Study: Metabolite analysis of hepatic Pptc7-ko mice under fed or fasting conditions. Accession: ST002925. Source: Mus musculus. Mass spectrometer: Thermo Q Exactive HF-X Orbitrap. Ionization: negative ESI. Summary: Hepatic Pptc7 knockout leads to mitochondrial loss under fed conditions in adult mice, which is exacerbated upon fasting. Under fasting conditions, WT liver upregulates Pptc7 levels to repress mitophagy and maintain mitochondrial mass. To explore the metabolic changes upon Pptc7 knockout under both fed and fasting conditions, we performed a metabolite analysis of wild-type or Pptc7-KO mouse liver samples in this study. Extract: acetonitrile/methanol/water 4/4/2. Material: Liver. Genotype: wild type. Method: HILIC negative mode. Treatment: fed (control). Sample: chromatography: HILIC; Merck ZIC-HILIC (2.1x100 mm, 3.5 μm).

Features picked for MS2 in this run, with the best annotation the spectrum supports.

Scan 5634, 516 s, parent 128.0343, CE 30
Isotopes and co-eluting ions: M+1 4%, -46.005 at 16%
above 50% of base peak: 128.0343 [precursor]
below 4%: 50.0793 / 82.0287 [C4H4NO- loss of CH2O2]
Call: Ion formula C5H6NO3-; adduct and structure open.

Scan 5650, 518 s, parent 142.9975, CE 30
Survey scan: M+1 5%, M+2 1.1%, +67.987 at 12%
above 50% of base peak: 142.9976 [precursor]
15-50%: 71.0127 [C3H3O2- loss of C2O3]
4-15%: 53.0021 [C3HO- loss of C2H2O4] / 112.9868 [C4HO4- loss of CH2O] / 124.9870 / 140.9820
below 4%: 59.0127 [C2H3O2- loss of C3O3] / 61.0169 / 61.9872 / 80.9971 [C4HO2- loss of CH2O3] / 87.0076 [C3H3O3- loss of C2O2] / 96.9920 [C4HO3- loss of CH2O2] / 115.0026 [C4H3O4- loss of CO] / 116.0243 / 121.1108 / 121.1166
Call: Ion formula C5H3O5-; adduct and structure open.

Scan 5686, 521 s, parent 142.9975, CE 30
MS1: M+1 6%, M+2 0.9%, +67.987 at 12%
above 50% of base peak: 142.9976 [precursor]
15-50%: 71.0127 [C3H3O2- loss of C2O3] / 124.9870
4-15%: 53.0021 [C3HO- loss of C2H2O4] / 112.9870 [C4HO4- loss of CH2O] / 140.9819
below 4%: 59.0127 [C2H3O2- loss of C3O3] / 61.0169 / 61.9872 / 80.9971 [C4HO2- loss of CH2O3] / 87.0077 [C3H3O3- loss of C2O2] / 89.0134 / 96.9920 [C4HO3- loss of CH2O2] / 115.0025 [C4H3O4- loss of CO] / 116.0245 / 121.1143
Call: Ion formula C5H3O5-; adduct and structure open.

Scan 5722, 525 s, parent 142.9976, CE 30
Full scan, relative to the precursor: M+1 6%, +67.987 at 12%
above 50% of base peak: 142.9977 [precursor]
15-50%: 71.0128 [C3H3O2- loss of C2O3] / 124.9871
4-15%: 53.0022 [C3HO- loss of C2H2O4] / 112.9870 [C4HO4- loss of CH2O] / 140.9820
below 4%: 59.0127 [C2H3O2- loss of C3O3] / 61.0170 / 61.9873 / 80.9971 [C4HO2- loss of CH2O3] / 87.0077 [C3H3O3- loss of C2O2] / 96.9920 [C4HO3- loss of CH2O2] / 115.0025 [C4H3O4- loss of CO] / 116.0243
Call: Ion formula C5H3O5-; adduct and structure open.

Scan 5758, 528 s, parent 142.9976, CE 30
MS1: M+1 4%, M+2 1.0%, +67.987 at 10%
above 50% of base peak: 142.9977 [precursor]
15-50%: 71.0128 [C3H3O2- loss of C2O3] / 124.9871
4-15%: 53.0021 [C3HO- loss of C2H2O4] / 112.9869 [C4HO4- loss of CH2O] / 140.9820
below 4%: 59.0128 [C2H3O2- loss of C3O3] / 61.0170 / 61.9872 / 80.9972 [C4HO2- loss of CH2O3] / 87.0077 [C3H3O3- loss of C2O2] / 96.9923 [C4HO3- loss of CH2O2] / 115.0025 [C4H3O4- loss of CO] / 116.0242
Call: Ion formula C5H3O5-; adduct and structure open.

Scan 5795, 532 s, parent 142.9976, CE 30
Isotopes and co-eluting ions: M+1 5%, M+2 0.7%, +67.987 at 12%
above 50% of base peak: 142.9977 [precursor]
15-50%: 71.0128 [C3H3O2- loss of C2O3] / 124.9870
4-15%: 53.0021 [C3HO- loss of C2H2O4] / 112.9870 [C4HO4- loss of CH2O] / 140.9820
below 4%: 59.0127 [C2H3O2- loss of C3O3] / 61.0169 / 61.9871 / 74.8942 / 80.9972 [C4HO2- loss of CH2O3] / 87.0077 [C3H3O3- loss of C2O2] / 96.9920 [C4HO3- loss of CH2O2] / 115.0026 [C4H3O4- loss of CO] / 116.0244
Call: Ion formula C5H3O5-; adduct and structure open.

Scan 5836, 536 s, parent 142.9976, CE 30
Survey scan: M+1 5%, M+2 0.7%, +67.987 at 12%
above 50% of base peak: 142.9977 [precursor]
15-50%: 71.0127 [C3H3O2- loss of C2O3]
4-15%: 53.0022 [C3HO- loss of C2H2O4] / 112.9869 [C4HO4- loss of CH2O] / 124.9870 / 140.9819
below 4%: 59.0127 [C2H3O2- loss of C3O3] / 61.0169 / 61.9872 / 80.9970 [C4HO2- loss of CH2O3] / 87.0077 [C3H3O3- loss of C2O2] / 89.0135 / 96.9920 [C4HO3- loss of CH2O2] / 115.0026 [C4H3O4- loss of CO] / 116.0244 / 139.1796
Call: Ion formula C5H3O5-; adduct and structure open.

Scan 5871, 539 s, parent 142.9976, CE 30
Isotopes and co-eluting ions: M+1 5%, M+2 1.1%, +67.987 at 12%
above 50% of base peak: 142.9976 [precursor]
15-50%: 71.0127 [C3H3O2- loss of C2O3] / 124.9869
4-15%: 53.0021 [C3HO- loss of C2H2O4] / 59.0126 [C2H3O2- loss of C3O3] / 112.9870 [C4HO4- loss of CH2O] / 140.9819
below 4%: 61.0169 / 61.9872 / 80.9971 [C4HO2- loss of CH2O3] / 87.0075 [C3H3O3- loss of C2O2] / 96.9920 [C4HO3- loss of CH2O2] / 115.0025 [C4H3O4- loss of CO] / 128.1052
Call: Ion formula C5H3O5-; adduct and structure open.

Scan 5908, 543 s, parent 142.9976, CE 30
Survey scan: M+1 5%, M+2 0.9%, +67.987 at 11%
above 50% of base peak: 142.9977 [precursor]
15-50%: 71.0127 [C3H3O2- loss of C2O3]
4-15%: 53.0022 [C3HO- loss of C2H2O4] / 112.9870 [C4HO4- loss of CH2O] / 124.9870 / 140.9821
below 4%: 59.0127 [C2H3O2- loss of C3O3] / 61.0169 / 61.9872 / 80.9972 [C4HO2- loss of CH2O3] / 87.0076 [C3H3O3- loss of C2O2] / 96.9920 [C4HO3- loss of CH2O2] / 115.0027 [C4H3O4- loss of CO] / 116.0244
Call: Ion formula C5H3O5-; adduct and structure open.

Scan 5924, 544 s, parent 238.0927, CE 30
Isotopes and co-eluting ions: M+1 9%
above 50% of base peak: 59.0128 [C2H3O2-]
15-50%: 61.9873
4-15%: 195.9817
Call: Ion formula C8H16NO7-; adduct and structure open.

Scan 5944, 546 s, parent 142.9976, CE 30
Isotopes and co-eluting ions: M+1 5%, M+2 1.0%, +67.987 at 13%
above 50% of base peak: 142.9977 [precursor]
15-50%: 71.0128 [C3H3O2- loss of C2O3] / 124.9871
4-15%: 53.0022 [C3HO- loss of C2H2O4] / 59.0128 [C2H3O2- loss of C3O3] / 112.9870 [C4HO4- loss of CH2O] / 140.9820
below 4%: 61.0170 / 61.9873 / 80.9972 [C4HO2- loss of CH2O3] / 87.0077 [C3H3O3- loss of C2O2] / 96.9921 [C4HO3- loss of CH2O2] / 115.0027 [C4H3O4- loss of CO] / 116.0245
Call: Ion formula C5H3O5-; adduct and structure open.

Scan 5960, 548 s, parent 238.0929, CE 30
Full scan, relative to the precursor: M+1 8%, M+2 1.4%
above 50% of base peak: 59.0128 [C2H3O2-]
4-15%: 61.9873
Call: Ion formula C8H16NO7-; adduct and structure open.

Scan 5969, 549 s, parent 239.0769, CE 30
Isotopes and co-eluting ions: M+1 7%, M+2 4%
above 50% of base peak: 59.0127 [C2H3O2-] / 89.0234 [C3H5O3-]
15-50%: 71.0127 [C3H3O2-] / 101.0234 [C4H5O3-] / 113.0234 [C5H5O3-] / 119.0340 [C4H7O4-]
4-15%: 60.0161 / 61.9872 / 141.0159 / 196.9782
Call: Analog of Perseitol (OCC(O)C(O)C(O)C(O)C(O)CO); mass difference +27.9949, +CO. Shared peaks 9, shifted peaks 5. So [M-H]- of C8H16O8. Treat the relationship as a lead only.

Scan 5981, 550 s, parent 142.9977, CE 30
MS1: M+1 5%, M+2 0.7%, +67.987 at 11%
above 50% of base peak: 142.9976 [precursor]
15-50%: 71.0128 [C3H3O2- loss of C2O3]
4-15%: 53.0022 [C3HO- loss of C2H2O4] / 59.0128 [C2H3O2- loss of C3O3] / 112.9870 [C4HO4- loss of CH2O] / 124.9870 / 140.9819
below 4%: 61.0170 / 61.9873 / 80.9971 [C4HO2- loss of CH2O3] / 85.0286 / 87.0078 [C3H3O3- loss of C2O2] / 89.0133 / 96.9920 [C4HO3- loss of CH2O2] / 115.0025 [C4H3O4- loss of CO] / 116.0245
Call: Ion formula C5H3O5-; adduct and structure open.

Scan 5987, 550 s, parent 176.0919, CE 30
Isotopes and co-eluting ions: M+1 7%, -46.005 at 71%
above 50% of base peak: 59.0127 [C2H3O2-]
Call: Ion formula C7H14NO4-; adduct and structure open.

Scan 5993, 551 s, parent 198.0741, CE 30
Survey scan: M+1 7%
above 50% of base peak: 116.0707 [C5H10NO2- loss of C2H3NaO2]
Call: Ion formula C7H13NNaO4-; adduct and structure open. This ion alone may not settle the call.

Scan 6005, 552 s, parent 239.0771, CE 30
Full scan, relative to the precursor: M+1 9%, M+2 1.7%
above 50% of base peak: 59.0127 [C2H3O2-] / 89.0234 [C3H5O3-]
15-50%: 71.0127 [C3H3O2-] / 101.0234 [C4H5O3-] / 113.0234 [C5H5O3-] / 119.0339 [C4H7O4-]
4-15%: 179.0554
Call: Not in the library, but it fragments like Mannitol (OCC(O)C(O)C(O)C(O)CO) offset by +58.0055 = +C2H2O2. (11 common, 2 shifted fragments) Ion C8H15O8-, neutral C8H16O8. The link is tentative.

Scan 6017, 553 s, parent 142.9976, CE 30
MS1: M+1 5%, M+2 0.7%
above 50% of base peak: 142.9976 [precursor]
15-50%: 71.0128 [C3H3O2- loss of C2O3] / 124.9870
4-15%: 53.0022 [C3HO- loss of C2H2O4] / 59.0128 [C2H3O2- loss of C3O3] / 87.0077 [C3H3O3- loss of C2O2] / 112.9869 [C4HO4- loss of CH2O] / 140.9820
below 4%: 61.0170 / 80.9970 [C4HO2- loss of CH2O3] / 85.0285 / 89.0132 / 96.9920 [C4HO3- loss of CH2O2] / 97.0283 / 115.0025 [C4H3O4- loss of CO] / 116.0245 / 118.0175 / 125.0234
Call: Ion formula C5H3O5-; adduct and structure open.

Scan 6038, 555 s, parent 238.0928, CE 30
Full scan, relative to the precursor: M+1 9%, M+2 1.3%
above 50% of base peak: 59.0127 [C2H3O2-]
Call: Ion formula C8H16NO7-; adduct and structure open.

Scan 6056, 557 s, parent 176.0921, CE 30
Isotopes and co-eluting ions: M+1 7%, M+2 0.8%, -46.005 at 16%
above 50% of base peak: 59.0127 [C2H3O2-]
Call: Ion formula C7H14NO4-; adduct and structure open.
